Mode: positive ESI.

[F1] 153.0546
107.0494 100 "C7H7O+ loss of CH2O2" / 79.0547 34 "C6H7+ loss of C2H2O3" / 153.0545 21 "precursor" / 135.0440 21 "C8H7O2+ loss of H2O" / 123.0084 12 / 79.0217 7 / 109.0110 6 / 108.0527 5 / 101.0136 4 / 125.0598 3 "C7H9O2+ loss of CO"
Result: C8H8O3, [M+H]+: 4-hydroxyphenylacetic acid or an isomer (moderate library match). O=C(O)Cc1ccc(O)cc1 Alternative with the same formula: 2-Hydroxyphenylacetic acid (O=C(O)Cc1ccccc1O). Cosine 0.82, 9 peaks. RT 63 s.

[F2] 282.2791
83.0860 100 "C6H11+ loss of C12H25NO" / 69.0705 99 "C5H9+" / 97.1015 90 "C7H13+ loss of C11H23NO" / 63.8972 63 / 57.0706 58 "C4H9+" / 71.0861 52 "C5H11+" / 95.0859 52 "C7H11+ loss of C11H25NO" / 81.0704 46 "C6H9+" / 121.1015 41 / 55.0549 39 "C4H7+" / 135.1169 36 / 111.1170 35 "C8H15+ loss of C10H21NO" / 240.2684 35 / 282.2786 30 "precursor" / 97.0649 27 "C6H9O+ loss of C12H27N" / 85.1015 25 "C6H13+ loss of C12H23NO" / 111.0807 25 "C7H11O+ loss of C11H25N" / 114.0917 23 "C6H12NO+ loss of C12H24"
Result: [M+H]+ of FA 18:1 amide, C18H35NO; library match, given at the level the spectrum supports. RT 616 s.

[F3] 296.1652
265.1226 100 "C18H17O2+ loss of CH5N" / 250.0991 54 "C17H14O2+•" / 234.1041 23 "C17H14O+•" / 266.1259 11 / 236.0832 6 / 251.1023 5 / 235.0757 4 / 235.1094 3 / 233.0965 3 "C17H13O+ loss of C2H9NO"
Result: [M+H]+ of Nuciferine (C19H21NO2); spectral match. C1Cc2cc(OC)c(OC)c3c2C(Cc2ccccc2-3)N1C. Belongs to Alkaloids and derivatives > Aporphines. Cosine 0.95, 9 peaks. RT 162 s.

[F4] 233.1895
215.1790 100 "C16H23+ loss of H2O" / 233.1895 68 "precursor" / 159.1165 44 / 107.0857 35 "C8H11+ loss of C8H14O" / 95.0857 33 "C7H11+ loss of C9H14O" / 145.1010 32 / 121.1011 29 / 109.1012 28 "C8H13+ loss of C8H12O" / 133.1009 27 / 119.0855 26 "C9H11+ loss of C7H14O" / 135.1166 25 / 147.1164 24 / 173.1322 22 / 175.1479 22 / 93.0701 18 "C7H9+ loss of C9H16O" / 149.1321 18 / 105.0699 18 "C8H9+ loss of C8H16O" / 81.0702 17 "C6H9+ loss of C10H16O"
Result: [M+H-H2O]+, C16H26O2, CC12CCCC(C)(C)C1CCC1(C)OC(=O)CC12, Sclareolide [level 2]. RT 445 s.

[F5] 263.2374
95.0860 100 "C7H11+ loss of C11H20O" / 81.0704 98 "C6H9+ loss of C12H22O" / 109.1015 65 "C8H13+ loss of C10H18O" / 67.0549 51 / 245.2264 42 "C18H29+ loss of H2O" / 123.1171 35 / 263.2369 32 "precursor" / 133.1013 31 / 121.1014 30 / 107.0859 27 "C8H11+ loss of C10H20O" / 93.0704 26 "C7H9+ loss of C11H22O" / 147.1169 26 / 161.1324 25 / 69.0706 23 / 57.0706 23 / 119.0858 23 "C9H11+ loss of C9H20O" / 135.1170 23 / 149.1326 20
Result: Lipid FA 18:2 (C18H32O2, [M+H-H2O]+), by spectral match. Class: fatty acid. RT 441 s.

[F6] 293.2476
109.1015 100 "C8H13+ loss of C11H20O2" / 95.0860 94 "C7H11+ loss of C12H22O2" / 135.1169 77 / 121.1014 66 / 257.2264 55 "C19H29+ loss of 2 H2O" / 107.0859 45 "C8H11+ loss of C11H22O2" / 81.0704 43 "C6H9+" / 203.1796 40 / 149.1324 40 / 93.0704 35 "C7H9+" / 123.1170 34 / 187.1480 30 / 147.1167 29 / 133.1014 26 / 163.1482 26 / 161.1323 25 / 201.1641 23 / 119.0860 21 "C9H11+ loss of C10H22O2"
Result: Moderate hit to Androstane-3,17-diol, C1CC2C(CCC3CC(O)CCC32C)C2CCC(O)C12C; C19H32O2 as [M+H]+. The formula is firmer than the structure. RT 296 s.

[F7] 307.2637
95.0860 100 "C7H11+" / 81.0705 92 "C6H9+" / 109.1016 58 "C8H13+ loss of C12H22O2" / 107.0859 54 "C8H11+" / 93.0703 50 "C7H9+" / 121.1014 50 / 149.1327 48 / 123.1170 46 / 270.2297 41 / 163.1481 37 / 135.1169 36 / 137.1324 36 "C10H17+ loss of C10H18O2" / 288.2407 34 / 119.0858 33 "C9H11+ loss of C11H24O2" / 147.1171 33 / 69.0704 30 "C5H9+" / 105.0702 30 "C8H9+" / 133.1015 27
Result: Tentative: FA 20:3 (C20H34O2, [M+H]+). Could also be FA 18:3 ethyl ester. RT 258 s.

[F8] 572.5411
121.0650 100 "C8H9O+" / 138.0915 11 "C8H12NO+" / 122.0684 11 / 57.0706 5 "C4H9+" / 71.0862 4 "C5H11+"
Result: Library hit: N-[2-(4-hydroxyphenyl)ethyl]triacontanamide; C38H69NO2; [M+H]+; c1cc(O)ccc1CCNC(=O)CCCCCCCCCCCCCCCCCCCCCCCCCCCCC. The spectrum does not place double bonds or branches. Compound class: Benzenoids / Phenols. RT 516 s.

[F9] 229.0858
135.0439 100 "C8H7O2+ loss of C6H6O" / 107.0493 73 "C7H7O+ loss of C7H6O2" / 119.0492 45 "C8H7O+ loss of C6H6O2" / 229.0856 44 "precursor" / 91.0546 24 "C7H7+ benzyl/tropylium" / 183.0802 16 "C13H11O+ loss of CH2O2" / 211.0751 14 "C14H11O2+ loss of H2O" / 64.0233 13 / 165.0698 7 "C13H9+ loss of CH2O2 + H2O" / 111.0443 6 "C6H7O2+ loss of C8H6O" / 120.0568 6 / 145.0645 6 "C10H9O+ loss of C4H4O2" / 114.0913 5 / 121.0283 4 "C7H5O2+ loss of C7H8O" / 136.0482 4 / 193.0647 4 "C14H9O+ loss of 2 H2O" / 95.0492 4 "C6H7O+ loss of C8H6O2"
Result: [M+H]+ of Resveratrol (C14H12O3); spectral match. c1(C=Cc2cc(O)cc(O)c2)ccc(O)cc1. Belongs to Stilbenes. RT 115 s.

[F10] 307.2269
243.2108 100 "C18H27+ loss of CH2O2 + H2O" / 121.1014 97 / 95.0859 66 "C7H11+" / 135.1168 51 / 189.1636 45 "C14H21+ loss of C5H10O3" / 81.0704 39 "C6H9+" / 173.1324 37 / 107.0859 33 "C8H11+" / 109.1014 28 "C8H13+ loss of C11H18O3" / 187.1481 24 / 119.0857 21 "C9H11+ loss of C10H20O3" / 93.0702 20 "C7H9+" / 147.1168 20 / 149.1322 19 / 159.1171 17 / 133.1009 16 / 123.1172 15 / 57.0342 14
Result: Tentative: Oxandrolone (C19H30O3, [M+H]+), CC12COC(=O)CC1CCC1C2CCC2(C)C1CCC2(C)O, or a close isomer. RT 279 s.

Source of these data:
Sample origin: Euphorbiaceae
MS platform: Q-Exactive Plus
Preparation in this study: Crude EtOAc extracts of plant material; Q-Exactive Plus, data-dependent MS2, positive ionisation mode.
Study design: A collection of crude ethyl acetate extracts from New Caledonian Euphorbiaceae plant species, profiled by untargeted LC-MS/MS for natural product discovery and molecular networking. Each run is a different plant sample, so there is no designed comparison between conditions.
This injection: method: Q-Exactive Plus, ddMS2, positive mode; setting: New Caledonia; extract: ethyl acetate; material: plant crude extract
Study: New Caledonian Euphorbiaceae part1
